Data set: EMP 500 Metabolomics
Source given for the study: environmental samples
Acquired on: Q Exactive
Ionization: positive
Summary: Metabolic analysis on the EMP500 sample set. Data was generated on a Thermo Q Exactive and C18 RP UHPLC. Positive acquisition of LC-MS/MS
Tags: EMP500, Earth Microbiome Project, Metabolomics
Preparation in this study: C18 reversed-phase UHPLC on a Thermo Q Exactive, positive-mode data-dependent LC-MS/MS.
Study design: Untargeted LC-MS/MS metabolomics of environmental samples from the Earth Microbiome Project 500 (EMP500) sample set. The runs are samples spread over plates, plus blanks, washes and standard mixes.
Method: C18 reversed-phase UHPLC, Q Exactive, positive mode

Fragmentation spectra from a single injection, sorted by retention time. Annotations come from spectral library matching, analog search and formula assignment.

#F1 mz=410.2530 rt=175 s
67.055:53 [C5H7+] 79.054:89 [C6H7+] 81.070:92 [C6H9+] 91.054:83 [C7H7+] 93.070:100 [C7H9+] 95.049:52 [C6H7O+] 95.086:55 [C7H11+] 105.070:68 [C8H9+] 107.049:50 [C7H7O+] 107.086:54 [C8H11+] 109.065:86 [C7H9O+] 109.101:55 [C8H13+] 117.070:65 [C9H9+] 119.086:69 [C9H11+] 129.070:61 [C10H9+] 131.086:82 [C10H11+] 133.101:59 [C10H13+] 145.101:51 [C11H13+]
Call: The ion is C22H36NO6+. Estimated probability 0.99.

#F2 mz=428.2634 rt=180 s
67.055:50 [C5H7+] 79.054:58 [C6H7+] 81.034:58 [C5H5O+] 81.070:76 [C6H9+] 83.049:52 [C5H7O+] 91.054:46 [C7H7+] 93.070:74 [C7H9+] 95.049:71 [C6H7O+] 95.086:65 [C7H11+] 105.070:61 [C8H9+] 107.049:45 [C7H7O+] 107.086:51 [C8H11+] 109.065:70 [C7H9O+] 109.101:100 [C8H13+] 119.086:52 [C9H11+] 125.060:42 [C7H9O2+] 131.086:45 [C10H11+] 133.101:44 [C10H13+]
Call: The ion is C22H38NO7+. Estimated probability 1.00.

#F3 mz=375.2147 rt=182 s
67.055:4 [C5H7+] 79.054:7 [C6H7+] 81.070:14 [C6H9+] 91.054:6 [C7H7+] 93.070:5 [C7H9+] 105.070:5 [C8H9+] 107.049:6 [C7H7O+] 109.065:19 [C7H9O+] 117.070:4 [C9H9+] 119.085:4 [C9H11+] 129.070:4 [C10H9+] 131.085:5 [C10H11+] 133.065:4 [C9H9O+] 145.101:4 [C11H13+] 169.101:3 [C13H13+] 187.112:3 [C13H15O+] 357.205:6 [C20H30NaO4+] 375.215:100 [precursor]
Call: The ion is C20H32NaO5+. Another ion of the same compound would help confirm this. Estimated probability 0.94.

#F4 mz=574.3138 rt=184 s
60.081:6 [C3H10N+] 70.066:3 79.054:2 84.081:2 86.097:24 [C5H12N+] 93.070:2 104.107:85 [C5H14NO+] 105.110:2 109.101:2 110.071:2 120.081:2 125.000:8 [C2H6O4P+] 156.077:2 184.073:100 [C5H15NO4P+] 185.076:2 516.270:3 556.301:5 [C28H47NO8P+] 574.314:5 [precursor]
Call: Ion C28H49NO9P+, likely [M+H]+ of C28H48NO9P; structure open. Estimated probability 0.90.

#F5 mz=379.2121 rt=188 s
67.055:48 [C5H7+] 69.070:45 [C5H9+] 79.054:66 [C6H7+] 81.070:80 [C6H9+] 91.054:44 [C7H7+] 93.070:61 [C7H9+] 95.049:41 [C6H7O+] 95.086:39 [C7H11+] 105.070:50 [C8H9+] 107.049:69 [C7H7O+] 107.086:49 [C8H11+] 109.065:69 [C7H9O+] 119.086:47 [C9H11+] 131.085:48 [C10H11+] 133.065:40 [C9H9O+] 133.101:43 [C10H13+] 137.060:100 [C8H9O2+] 311.164:41
Call: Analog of 4-acetyloxy-8-(3-oxo-2-pent-2-enylcyclopenten-1-yl)octanoic acid (CCC=CCC1=C(CCCCC(CCC(=O)O)OC(C)=O)CCC1=O); mass difference +27.9949, +CO. So [M+H]+ of C21H30O6. The scaffold is a hypothesis.

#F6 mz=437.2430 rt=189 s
79.054:20 [C6H7+] 81.070:25 [C6H9+] 105.070:27 [C8H9+] 107.086:21 [C8H11+] 109.101:28 [C8H13+] 119.086:23 [C9H11+] 131.086:23 [C10H11+] 133.101:29 [C10H13+] 147.117:23 [C11H15+] 158.060:25 [C10H8NO+] 159.117:100 [C12H15+] 175.087:24 [C10H11N2O+] 185.071:24 [C11H9N2O+] 199.148:28 [C15H19+] 217.159:55 [C15H21O+] 231.076:30 [C12H11N2O3+] 391.239:20 [C25H31N2O2+] 419.237:28
Call: Formula only (level 4): C26H32N2O4, [M+H]+.

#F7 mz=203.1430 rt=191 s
105.070:27 [C8H9+] 112.112:32 119.086:52 [C9H11+] 129.070:16 [C10H9+] 129.139:39 133.065:21 [C9H9O+] 133.101:35 [C10H13+] 143.086:31 [C11H11+] 145.101:24 [C11H13+] 147.080:48 [C10H11O+] 147.117:17 [C11H15+] 157.102:28 [C12H13+] 159.117:33 [C12H15+] 161.097:16 [C11H13O+] 161.133:31 [C12H17+] 175.148:37 [C13H19+] 185.133:27 [C14H17+] 203.143:100 [precursor]
Call: The ion is C14H19O+. Estimated probability 1.00.

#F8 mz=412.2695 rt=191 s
67.055:77 [C5H7+] 69.070:52 [C5H9+] 79.054:73 [C6H7+] 81.034:95 [C5H5O+] 81.070:96 [C6H9+] 91.054:94 [C7H7+] 93.070:100 [C7H9+] 95.049:66 [C6H7O+] 95.086:74 [C7H11+] 105.070:76 [C8H9+] 107.049:54 [C7H7O+] 107.086:62 [C8H11+] 109.065:63 [C7H9O+] 109.101:74 [C8H13+] 117.070:67 [C9H9+] 119.086:85 [C9H11+] 129.070:53 [C10H9+] 131.086:75 [C10H11+]
Call: Ion C22H38NO6+, likely [M+NH4]+ of C22H34O6; structure open. Estimated probability 0.98.

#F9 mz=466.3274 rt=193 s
57.070:6 [C4H9+] 67.055:4 [C5H7+] 71.086:6 [C5H11+] 72.081:5 [C4H10N+] 81.070:8 [C6H9+] 86.097:35 [C5H12N+] 93.070:4 [C7H9+] 95.060:5 [C5H7N2+] 95.086:4 [C7H11+] 110.071:54 [C5H8N3+] 112.087:6 [C5H10N3+] 118.086:26 [C5H12NO2+] 123.117:3 [C9H15+] 132.102:18 [C6H14NO2+] 141.127:4 [C9H17O+] 156.077:31 [C6H10N3O2+] 420.322:22 [C24H42N3O3+] 466.328:100 [precursor]
Call: C25H44N3O5+ fits the precursor and fragments; [M+H]+ of C25H43N3O5. Structure not assigned.

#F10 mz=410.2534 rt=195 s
67.055:86 [C5H7+] 79.054:76 [C6H7+] 81.034:70 [C5H5O+] 81.070:100 [C6H9+] 91.054:81 [C7H7+] 93.070:87 [C7H9+] 95.049:63 [C6H7O+] 95.085:65 [C7H11+] 105.070:72 [C8H9+] 107.049:65 [C7H7O+] 107.086:62 [C8H11+] 109.065:68 [C7H9O+] 109.101:63 [C8H13+] 113.060:79 [C6H9O2+] 117.070:61 [C9H9+] 119.086:72 [C9H11+] 129.070:56 [C10H9+] 131.086:73 [C10H11+]
Call: The ion is C22H36NO6+. Estimated probability 0.98.
Possible structures for C22H32O6 [M+NH4]+ (probability): CCC=CCC=CCC=CC=CC1CC(C(CC=CCCC(=O)O)OO)OO1, p=14%; 11-Hydroperoxy-H4-neuroprostane, CCC=CCC=CCC=CCC(C=CC1C2CC(OO2)C1CCC(=O)O)OO, p=10%; other, p=76%

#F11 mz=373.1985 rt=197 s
67.055:3 [C5H7+] 79.054:3 [C6H7+] 81.070:4 [C6H9+] 91.054:5 [C7H7+] 93.070:3 [C7H9+] 95.086:3 [C7H11+] 105.070:3 [C8H9+] 109.101:5 [C8H13+] 117.070:7 [C9H9+] 119.086:4 [C9H11+] 131.085:4 [C10H11+] 133.101:5 [C10H13+] 157.101:2 [C12H13+] 161.096:6 [C11H13O+] 285.146:13 [C16H22NaO3+] 301.215:2 355.189:3 [C20H28NaO4+] 373.199:100 [precursor]
Call: Ion C20H30NaO5+, likely [M+Na]+ of C20H30O5; structure open. Estimated probability 0.98.

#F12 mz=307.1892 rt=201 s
69.070:47 [C5H9+] 81.070:47 [C6H9+] 85.065:28 [C5H9O+] 93.070:38 [C7H9+] 95.086:43 [C7H11+] 107.085:28 [C8H11+] 109.065:100 [C7H9O+] 109.101:54 [C8H13+] 119.086:30 [C9H11+] 121.101:37 [C9H13+] 123.117:95 [C9H15+] 131.085:34 [C10H11+] 145.101:34 [C11H13+] 147.117:30 [C11H15+] 231.139:33 247.170:28 289.177:51 307.191:55 [precursor]
Call: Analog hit: FA 18:3;O2 | [M+H-H2O]+ | delta +13.9793 | +O -H2. Ion formula C18H27O4+. The link is tentative.

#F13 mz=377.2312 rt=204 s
67.055:17 [C5H7+] 79.054:21 [C6H7+] 81.070:29 [C6H9+] 91.054:20 [C7H7+] 93.070:26 [C7H9+] 95.086:22 [C7H11+] 105.070:20 [C8H9+] 107.049:15 [C7H7O+] 107.085:15 [C8H11+] 109.065:22 [C7H9O+] 117.070:17 [C9H9+] 119.086:17 [C9H11+] 131.086:20 [C10H11+] 133.101:15 [C10H13+] 149.096:16 [C10H13O+] 341.211:15 359.221:19 377.231:100 [precursor]
Call: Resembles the [M+H]+ spectrum of 7-hydroxy-1,4a-dimethyl-9-oxo-7-propan-2-yl-2,3,4,4b,5,6,10,10a-octahydrophenanthrene-1-carboxylic acid (CC(C)C1(O)C=C2C(=O)CC3C(C)(C(=O)O)CCCC3(C)C2CC1, m/z 335.2217); the precursor differs by +C2H2O. Ion C22H33O5+, neutral C22H32O5. The formula is firmer than the structure.

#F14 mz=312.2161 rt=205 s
67.055:5 [C5H7+] 69.070:2 71.049:2 73.029:2 79.054:2 81.070:2 89.060:2 91.054:2 93.070:1 95.086:1 109.101:100 [C8H13+] 110.105:4 112.112:2 127.112:20 [C8H15O+] 158.117:2 173.118:2 294.206:2 312.217:17 [precursor]
Call: The ion is C17H30NO4+. Estimated probability 0.99.

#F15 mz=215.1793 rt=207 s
69.070:5 [C5H9+] 81.070:4 [C6H9+] 93.070:3 [C7H9+] 95.086:10 [C7H11+] 105.070:2 [C8H9+] 107.086:4 [C8H11+] 109.101:6 [C8H13+] 119.086:5 [C9H11+] 121.101:6 [C9H13+] 131.086:5 [C10H11+] 133.101:8 [C10H13+] 145.101:11 [C11H13+] 147.117:2 [C11H15+] 155.086:3 159.117:23 [C12H15+] 173.133:9 [C13H17+] 187.148:3 [C14H19+] 215.180:100 [precursor]
Call: The ion is C16H23+. Estimated probability 1.00.

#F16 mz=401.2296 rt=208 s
81.070:7 [C6H9+] 83.049:3 [C5H7O+] 85.065:3 [C5H9O+] 93.070:5 [C7H9+] 95.049:6 [C6H7O+] 95.086:7 [C7H11+] 105.070:4 [C8H9+] 107.086:4 [C8H11+] 109.065:5 [C7H9O+] 109.101:6 [C8H13+] 119.086:3 [C9H11+] 121.101:4 [C9H13+] 123.080:3 [C8H11O+] 123.117:36 [C9H15+] 124.120:6 137.060:4 [C8H9O2+] 383.220:12 [C22H32NaO4+] 401.231:100 [precursor]
Call: Ion C22H34NaO5+, likely [M+Na]+ of C22H34O5; structure open. Estimated probability 0.95.

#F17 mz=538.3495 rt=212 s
60.081:5 [C3H10N+] 67.055:2 81.070:2 84.081:2 86.097:19 [C5H12N+] 93.070:2 95.086:2 104.107:68 [C5H14NO+] 105.110:2 109.065:2 109.101:2 125.000:6 [C2H6O4P+] 140.068:3 184.073:100 [C5H15NO4P+] 185.077:3 502.334:3 520.340:17 [C26H51NO7P+] 538.355:2 [precursor]
Call: [M+H]+ of LPC 18:1;O, C26H52NO8P. Estimated probability 0.90.

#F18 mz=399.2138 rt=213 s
67.055:2 [C5H7+] 73.029:2 [C3H5O2+] 79.054:2 [C6H7+] 81.070:3 [C6H9+] 89.060:2 93.070:3 [C7H9+] 95.049:2 [C6H7O+] 95.086:3 [C7H11+] 105.070:2 [C8H9+] 107.085:3 [C8H11+] 109.101:3 [C8H13+] 111.042:3 [C4H8NaO2+] 119.086:2 [C9H11+] 121.101:2 [C9H13+] 123.117:7 [C9H15+] 311.161:22 [C18H24NaO3+] 381.204:3 [C22H30NaO4+] 399.214:100 [precursor]
Call: Ion C22H32NaO5+, likely [M+Na]+ of C22H32O5; structure open. Estimated probability 0.92.

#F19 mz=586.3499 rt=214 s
60.081:6 [C3H10N+] 71.073:1 86.097:21 [C5H12N+] 87.100:1 104.107:75 [C5H14NO+] 105.110:4 125.000:7 [C2H6O4P+] 184.073:100 [C5H15NO4P+] 185.077:5 186.078:1 258.109:1 550.329:3 567.326:2 568.340:10 [C30H51NO7P+] 569.345:1
Call: [M+H]+ of PC 22:4, C30H52NO8P. Estimated probability 0.96.

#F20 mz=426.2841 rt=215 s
67.055:68 [C5H7+] 69.070:68 [C5H9+] 79.054:78 [C6H7+] 81.070:89 [C6H9+] 91.054:86 [C7H7+] 93.070:98 [C7H9+] 95.086:69 [C7H11+] 104.107:96 105.070:82 [C8H9+] 107.086:59 [C8H11+] 109.101:77 [C8H13+] 117.070:81 [C9H9+] 119.086:81 [C9H11+] 121.101:55 [C9H13+] 129.070:68 [C10H9+] 131.086:100 [C10H11+] 143.086:56 [C11H11+] 145.101:56 [C11H13+]
Call: The ion is C23H40NO6+. Estimated probability 1.00.

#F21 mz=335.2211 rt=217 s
67.055:38 [C5H7+] 69.070:44 [C5H9+] 79.054:32 [C6H7+] 81.070:49 [C6H9+] 83.049:33 93.070:44 [C7H9+] 95.049:57 [C6H7O+] 95.086:48 [C7H11+] 105.070:38 [C8H9+] 107.086:39 [C8H11+] 109.065:32 [C7H9O+] 109.101:96 [C8H13+] 119.086:34 [C9H11+] 121.065:69 [C8H9O+] 151.112:54 [C10H15O+] 299.200:64 [C20H27O2+] 317.211:68 [C20H29O3+] 335.221:100 [precursor]
Call: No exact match. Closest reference: FA 18:2;O3 ([M+H-2H2O]+ 293.2111), shifted by +42.0106 (+C2H2O). Ion formula C20H31O4+. Treat the relationship as a lead only.

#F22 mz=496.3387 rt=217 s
60.081:4 [C3H10N+] 67.055:1 81.070:2 86.097:10 [C5H12N+] 95.086:2 104.107:100 [C5H14NO+] 105.110:3 109.101:1 118.086:3 125.000:5 [C2H6O4P+] 184.073:13 [C5H15NO4P+] 258.110:4 [C8H21NO6P+] 478.329:12 [C24H49NO6P+] 479.332:1 496.336:4 [precursor]
Call: Tentative: LPC 16:0 (C24H50NO7P, [M+H]+). Belongs to lysophosphatidylcholine.

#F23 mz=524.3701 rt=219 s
60.081:4 [C3H10N+] 67.055:1 81.070:1 86.097:12 [C5H12N+] 95.086:1 104.107:100 [C5H14NO+] 105.110:2 109.101:2 125.000:5 [C2H6O4P+] 184.073:17 [C5H15NO4P+] 506.361:14 [C26H53NO6P+] 507.365:2
Call: The ion is C26H55NO7P+. Class: Glycerophospholipids. Estimated probability 1.00.

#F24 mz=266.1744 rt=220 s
67.055:4 [C5H7+] 69.070:4 [C5H9+] 79.054:3 [C6H7+] 81.070:22 [C6H9+] 86.097:3 [C5H12N+] 93.070:3 [C7H9+] 95.086:19 [C7H11+] 96.044:4 [C5H6NO+] 109.065:23 [C7H9O+] 109.101:7 [C8H13+] 110.097:4 [C7H12N+] 135.081:3 [C9H11O+] 138.091:28 [C8H12NO+] 151.148:7 [C11H19+] 156.102:5 [C8H14NO2+] 184.097:14 [C9H14NO3+] 220.170:36 [C14H22NO+] 266.175:100 [precursor]
Call: The ion is C15H24NO3+. Estimated probability 0.99.

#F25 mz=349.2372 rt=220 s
67.055:69 [C5H7+] 81.070:100 [C6H9+] 91.054:64 [C7H7+] 93.070:80 [C7H9+] 95.086:91 [C7H11+] 105.070:72 [C8H9+] 107.086:81 [C8H11+] 109.101:63 [C8H13+] 117.070:82 [C9H9+] 119.086:83 [C9H11+] 121.101:60 [C9H13+] 129.055:60 131.086:92 [C10H11+] 133.101:64 [C10H13+] 135.081:59 [C9H11O+] 145.101:76 [C11H13+] 299.200:77 349.238:86 [precursor]
Call: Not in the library, but it fragments like 3-HYDROXY-4-(SUCCIN-2-YL)-CARYOLANE delta-LACTONE (CC12CCC3C(CC3(C)C)C3(C1)OC(=O)CC(C(=O)O)C3CC2) offset by +28.0313 = +C2H4. Likely C21H32O4, observed as [M+H]+. The scaffold is a hypothesis.

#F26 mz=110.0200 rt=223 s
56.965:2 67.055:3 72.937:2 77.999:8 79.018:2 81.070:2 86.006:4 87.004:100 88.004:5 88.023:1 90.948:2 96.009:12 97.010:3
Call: No annotation.

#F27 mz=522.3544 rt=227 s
60.081:4 [C3H10N+] 69.070:1 81.070:1 86.097:12 [C5H12N+] 93.070:1 95.049:1 95.086:1 104.107:100 [C5H14NO+] 105.110:2 109.101:2 125.000:3 184.073:15 [C5H15NO4P+] 522.357:13 [precursor]
Call: The ion is C26H53NO7P+. Class: Glycerophospholipids. Estimated probability 1.00.

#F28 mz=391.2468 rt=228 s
67.055:14 [C5H7+] 69.070:15 [C5H9+] 79.054:18 [C6H7+] 81.070:21 [C6H9+] 91.054:17 [C7H7+] 93.070:18 [C7H9+] 95.086:16 [C7H11+] 105.070:17 [C8H9+] 107.049:17 [C7H7O+] 110.071:15 117.070:18 [C9H9+] 119.086:18 [C9H11+] 131.086:17 [C10H11+] 145.102:16 [C11H13+] 147.080:12 [C10H11O+] 149.023:46 [C8H5O3+] 341.212:15 [C22H29O3+] 391.248:100 [precursor]
Call: The ion is C23H35O5+. Estimated probability 0.96.

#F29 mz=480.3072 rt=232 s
60.081:5 [C3H10N+] 67.055:3 81.070:3 86.097:21 [C5H12N+] 95.086:3 98.096:3 104.107:93 [C5H14NO+] 105.110:7 109.101:4 116.107:6 [C6H14NO+] 125.000:8 [C2H6O4P+] 155.010:4 [C3H8O5P+] 184.073:100 [C5H15NO4P+] 185.077:3 196.073:5 [C6H15NO4P+] 308.294:4 [C20H38NO+] 462.298:7 [C23H45NO6P+] 480.310:15 [precursor]
Call: Lipid: LPC 15:1 (C23H46NO7P, [M+H]+). The chain is known only by its carbons and double bonds.
